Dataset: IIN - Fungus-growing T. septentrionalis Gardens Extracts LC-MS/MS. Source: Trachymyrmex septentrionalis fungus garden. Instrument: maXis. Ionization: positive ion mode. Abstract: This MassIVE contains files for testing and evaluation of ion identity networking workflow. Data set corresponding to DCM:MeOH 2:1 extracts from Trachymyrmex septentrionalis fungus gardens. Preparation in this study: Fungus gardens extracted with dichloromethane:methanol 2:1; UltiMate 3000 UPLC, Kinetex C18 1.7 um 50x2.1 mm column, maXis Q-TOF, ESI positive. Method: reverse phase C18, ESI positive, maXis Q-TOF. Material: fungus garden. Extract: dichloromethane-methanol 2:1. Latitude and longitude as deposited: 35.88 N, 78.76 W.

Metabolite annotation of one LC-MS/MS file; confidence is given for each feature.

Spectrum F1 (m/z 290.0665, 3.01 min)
m/z:254.046 I:999 id:C14H8NO4+ loss of 2 H2O
m/z:198.055 I:351 id:C12H8NO2+ loss of C2H4O4
m/z:153.043 I:247
m/z:170.061 I:190 id:C11H8NO+ loss of C3H4O5
m/z:255.047 I:189
m/z:272.058 I:173
m/z:226.048 I:149 id:C13H8NO3+ loss of CH2O2 + H2O
m/z:199.062 I:86
m/z:124.040 I:68 id:C6H6NO2+ loss of C8H6O4
m/z:136.039 I:62 id:C7H6NO2+ loss of C7H6O4
Identity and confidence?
Ion C14H12NO6+, likely [M+H]+ of C14H11NO6; structure open. Class: Benzene and substituted derivatives. Estimated probability 0.98.
Candidates for C14H11NO6 [M+H]+, with the chance of each: 5-(3-carboxy-4-hydroxyanilino)-2-hydroxybenzoic acid, O=C(O)c1cc(Nc2ccc(O)c(C(=O)O)c2)ccc1O 18%; other 82%

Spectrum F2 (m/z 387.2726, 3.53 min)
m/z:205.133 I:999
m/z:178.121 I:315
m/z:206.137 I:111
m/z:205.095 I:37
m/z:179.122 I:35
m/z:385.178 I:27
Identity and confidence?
Composition C20H36N4NaO2+; not identified further. Estimated probability 0.98.

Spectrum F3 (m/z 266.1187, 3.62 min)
m/z:249.091 I:999 id:C17H13O2+ loss of NH3
m/z:191.087 I:977 id:C15H11+ loss of C2H5NO2
m/z:219.081 I:823 id:C16H11O+ loss of CH5NO
m/z:178.077 I:235
m/z:250.100 I:216
m/z:229.076 I:179
m/z:207.088 I:119
m/z:220.082 I:107
m/z:221.093 I:99
m/z:179.085 I:95 id:C14H11+ loss of C3H5NO2
What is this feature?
Composition C17H16NO2+; not identified further. Estimated probability 0.99.

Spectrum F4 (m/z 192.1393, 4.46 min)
m/z:119.050 I:999 id:C8H7O+ loss of C4H11N
m/z:120.053 I:231
m/z:192.141 I:127
m/z:118.067 I:55
m/z:122.056 I:47
What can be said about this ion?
Composition C12H18NO+; not identified further. Estimated probability 1.00.

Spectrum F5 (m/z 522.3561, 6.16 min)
m/z:184.074 I:999
m/z:185.079 I:196
m/z:522.351 I:109 id:C26H53NO7P+ (precursor)
m/z:104.108 I:108 id:C5H14NO+
m/z:125.000 I:108 id:C2H6O4P+
m/z:339.292 I:54
m/z:157.100 I:44 id:C12H13+
m/z:184.011 I:43
m/z:340.294 I:41
m/z:505.344 I:41
Identity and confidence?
Fragments are those of a lysophosphatidylcholine. Mass fits LPC 18:1, C26H52NO7P, as [M+H]+.

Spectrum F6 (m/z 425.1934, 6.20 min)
m/z:216.077 I:999
m/z:425.193 I:319 id:C23H30NaO6+ (precursor)
m/z:201.054 I:178 id:C12H9O3+
m/z:217.080 I:167
m/z:203.067 I:145 id:C10H12NaO3+
m/z:176.045 I:143
m/z:218.085 I:78
m/z:209.116 I:43
m/z:232.104 I:42
m/z:231.100 I:39
What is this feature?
Ion C23H30NaO6+, likely [M+Na]+ of C23H30O6; structure open. Estimated probability 0.94.
Candidates for C23H30O6 [M+Na]+, with the chance of each: C=CCc1cc(OC)c(OC(C)Cc2cc(OC)c(OC)c(OC)c2)c(OC)c1 48%; C=CCc1cc(OC)c(OC(C)C(OCC)c2ccc(O)c(OC)c2)c(OC)c1 9%; other 43%

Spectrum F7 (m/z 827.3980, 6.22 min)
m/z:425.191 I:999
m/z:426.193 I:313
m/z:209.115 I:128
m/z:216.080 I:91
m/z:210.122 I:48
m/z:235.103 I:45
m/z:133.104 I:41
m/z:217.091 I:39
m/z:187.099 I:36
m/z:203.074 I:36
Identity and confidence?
Ion C46H60NaO12+, likely [2M+Na]+ of C23H30O6; structure open. Class: Benzene and substituted derivatives. This ion alone may not settle the call. Estimated probability 0.91.

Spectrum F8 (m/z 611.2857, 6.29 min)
m/z:611.285 I:999 id:C35H39N4O6+ (precursor)
m/z:567.296 I:494 id:C34H39N4O4+ loss of CO2
m/z:538.259 I:388 id:C34H36NO5+ loss of CH3N3O
m/z:568.299 I:154
m/z:465.226 I:153
m/z:565.284 I:120 id:C34H37N4O4+ loss of CH2O2
m/z:551.268 I:112 id:C33H35N4O4+ loss of C2H4O2
m/z:539.267 I:94 id:C32H35N4O4+ loss of C3H4O2
m/z:421.243 I:86
m/z:494.272 I:74 id:C33H36NO3+ loss of C2H3N3O3
Identity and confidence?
Ion C35H39N4O6+, likely [M+H]+ of C35H38N4O6; structure open. Estimated probability 0.91.

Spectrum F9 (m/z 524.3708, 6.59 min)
m/z:184.073 I:999 id:C5H15NO4P+
m/z:524.367 I:131 id:C26H55NO7P+ (precursor)
m/z:104.107 I:129 id:C5H14NO+
m/z:185.084 I:115
m/z:124.999 I:85 id:C2H6O4P+
m/z:341.305 I:60 id:C21H41O3+ loss of C5H14NO4P
m/z:145.104 I:49
m/z:163.017 I:45
m/z:184.177 I:45
m/z:186.076 I:44 id:C8H12NO4+
Identity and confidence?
Fragments are those of a lysophosphatidylcholine. Mass fits LPC 18:0, C26H54NO7P, as [M+H]+.

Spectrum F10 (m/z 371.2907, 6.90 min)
m/z:136.113 I:999 id:C9H14N+
m/z:155.107 I:899 id:C9H15O2+
m/z:182.118 I:661 id:C10H16NO2+ loss of C10H23NO2
m/z:164.107 I:598 id:C10H14NO+
m/z:200.126 I:371 id:C10H18NO3+ loss of C10H21NO
m/z:137.098 I:330
m/z:134.098 I:303 id:C9H12N+
m/z:121.101 I:215 id:C9H13+
m/z:109.105 I:164
m/z:146.099 I:152
Annotation?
Composition C20H39N2O4+; not identified further. Class: Fatty Acyls. Estimated probability 1.00.

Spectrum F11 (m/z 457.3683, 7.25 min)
m/z:163.147 I:999 id:C12H19+
m/z:411.362 I:978 id:C29H47O+ loss of CH2O2
m/z:189.164 I:903 id:C14H21+
m/z:191.179 I:551 id:C14H23+
m/z:177.164 I:549 id:C13H21+
m/z:203.180 I:549 id:C15H23+
m/z:231.212 I:424 id:C17H27+
m/z:121.102 I:419 id:C9H13+
m/z:315.270 I:391 id:C22H35O+ loss of C8H14O2
m/z:135.116 I:373 id:C10H15+
Annotation?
Ion C30H49O3+, likely [M+H]+ of C30H48O3; structure open. Class: Prenol lipids. Estimated probability 0.92.
Candidates for C30H48O3 [M+H]+, with the chance of each: Oleanolic acid, CC1(C)CCC2(C(=O)O)CCC3(C)C(=CCC4C5(C)CCC(O)C(C)(C)C5CCC43C)C2C1 30%; Ursolic acid, CC1CCC2(C(=O)O)CCC3(C)C(=CCC4C5(C)CCC(O)C(C)(C)C5CCC43C)C2C1C 15%; CC(C)=C1CCC2(C(=O)O)CCC3(C)C(CCC4C5(C)CCC(O)C(C)(C)C5CCC43C)C12 8%; 28-oxoallobetulin, CC1(C)CCC23CCC4(C)C(CCC5C6(C)CCC(O)C(C)(C)C6CCC54C)C2C1OC3=O 4%; Maprounic acid, CC1(C)CCC2(C(=O)O)CC=C3C(C)(CCC4C3(C)CCC3C(C)(C)C(O)CCC43C)C2C1 3%; other 40%

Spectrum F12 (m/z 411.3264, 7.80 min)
m/z:173.097 I:999 id:C12H13O+
m/z:191.106 I:623 id:C12H15O2+
m/z:175.110 I:293
m/z:192.112 I:209
m/z:215.144 I:185 id:C15H19O+ loss of C13H24O
m/z:95.081 I:176
m/z:147.118 I:173 id:C11H15+
m/z:122.105 I:172
m/z:241.167 I:147
m/z:393.319 I:133
What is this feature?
Composition C28H43O2+; not identified further. Estimated probability 0.91.
Candidates, with the chance of each: Ergosterol peroxide, CC(C)C(C)C=CC(C)C1CCC2C1(C)CCC1C23C=CC2(CC(O)CCC12C)OO3 as [M+H-H2O]+ 30%; cyathisterone, CC(C)C(C)C=CC(C)C1CCC2C3=CC(=O)C4CC(=O)CCC4(C)C3CCC21C as [M+H]+ 5%; (6alpha,22E)-6-Hydroxy-4,7,22-ergostatrien-3-one, CC(C)C(C)C=CC(C)C1CCC2C3=CC(O)C4=CC(=O)CCC4(C)C3CCC21C as [M+H]+ 4%; other 61%

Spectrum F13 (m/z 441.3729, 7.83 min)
m/z:137.132 I:999 id:C10H17+
m/z:149.134 I:500 id:C11H17+
m/z:123.115 I:482 id:C9H15+
m/z:189.165 I:439 id:C14H21+
m/z:159.116 I:381 id:C12H15+
m/z:161.132 I:370 id:C12H17+
m/z:215.186 I:352
m/z:218.197 I:264
m/z:121.065 I:251 id:C8H9O+
m/z:121.096 I:249
Best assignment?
Composition C30H49O2+; not identified further. Estimated probability 0.94.
Candidates, with the chance of each: Protopanaxatriol, CC(C)=CCCC(C)(O)C1CCC2(C)C1C(O)CC1C3(C)CCC(O)C(C)(C)C3C(O)CC12C as [M+H-2H2O]+ 10%; CC12CCC3(C)CCC4(C)C(CCC5C6(C)CCCC(C)(C)C6CCC54C)C3(C1)OC2=O as [M+H]+ 7%; betulone, C=C(C)C1CCC2(CO)CCC3(C)C(CCC4C5(C)CCC(=O)C(C)(C)C5CCC43C)C12 as [M+H]+ 7%; other 76%

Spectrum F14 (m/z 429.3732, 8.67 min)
m/z:429.372 I:999 id:C29H49O2+ (precursor)
m/z:411.362 I:245 id:C29H47O+ loss of H2O
m/z:175.113 I:202 id:C12H15O+
m/z:159.116 I:166 id:C12H15+
m/z:393.350 I:148 id:C29H45+ loss of 2 H2O
m/z:412.366 I:93
m/z:145.102 I:89 id:C11H13+
m/z:147.117 I:70 id:C11H15+
m/z:394.356 I:69
m/z:163.111 I:64 id:C11H15O+
Identity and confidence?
Ion C29H49O2+, likely [M+H]+ of C29H48O2; structure open. Class: Steroids and steroid derivatives. Estimated probability 0.86.
Candidates for C29H48O2 [M+H]+, with the chance of each: CCC(CCC(C)C1CCC2C3C(=O)C=C4CC(O)CCC4(C)C3CCC12C)C(C)C 24%; 6alpha-hydroxystigmast-4-en-3-one, CCC(CCC(C)C1CCC2C3CC(O)C4=CC(=O)CCC4(C)C3CCC12C)C(C)C 10%; CCC(CCC(C)C1CCC2C3C(C=O)=C4CC(O)CCC4(C)C3CCC12C)C(C)C 5%; other 61%

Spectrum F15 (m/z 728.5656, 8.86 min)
m/z:276.269 I:999 id:C19H34N+
m/z:277.272 I:329
m/z:272.262 I:253
m/z:530.490 I:163
m/z:368.315 I:116 id:C22H42NO3+
m/z:294.280 I:109 id:C19H36NO+
m/z:531.498 I:91 id:C32H67O5+ loss of C9H11NO4
m/z:259.242 I:83 id:C19H31+
m/z:548.501 I:78 id:C35H66NO3+ loss of C6H12O6
m/z:308.145 I:69
What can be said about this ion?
[M+H]+ of HexCer 35:2;O3, C41H77NO9. Estimated probability 0.93.

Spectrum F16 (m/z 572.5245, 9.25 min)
m/z:282.277 I:999 id:C18H36NO+
m/z:264.269 I:520 id:C18H34N+
m/z:554.510 I:403 id:C34H68NO4+ loss of H2O
m/z:300.293 I:367
m/z:555.509 I:239
m/z:301.286 I:152
m/z:265.246 I:146
m/z:536.492 I:122
m/z:283.276 I:119
m/z:570.579 I:99
What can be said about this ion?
Composition C34H70NO5+; not identified further. Estimated probability 0.98.

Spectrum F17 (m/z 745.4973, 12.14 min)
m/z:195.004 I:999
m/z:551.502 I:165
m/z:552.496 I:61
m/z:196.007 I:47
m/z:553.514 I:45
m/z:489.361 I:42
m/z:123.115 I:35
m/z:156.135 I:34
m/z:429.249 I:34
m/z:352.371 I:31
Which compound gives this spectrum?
Ion C38H75NaO10P+, likely [M+Na]+ of C38H75O10P; structure open. Class: Glycerophospholipids. Estimated probability 1.00.
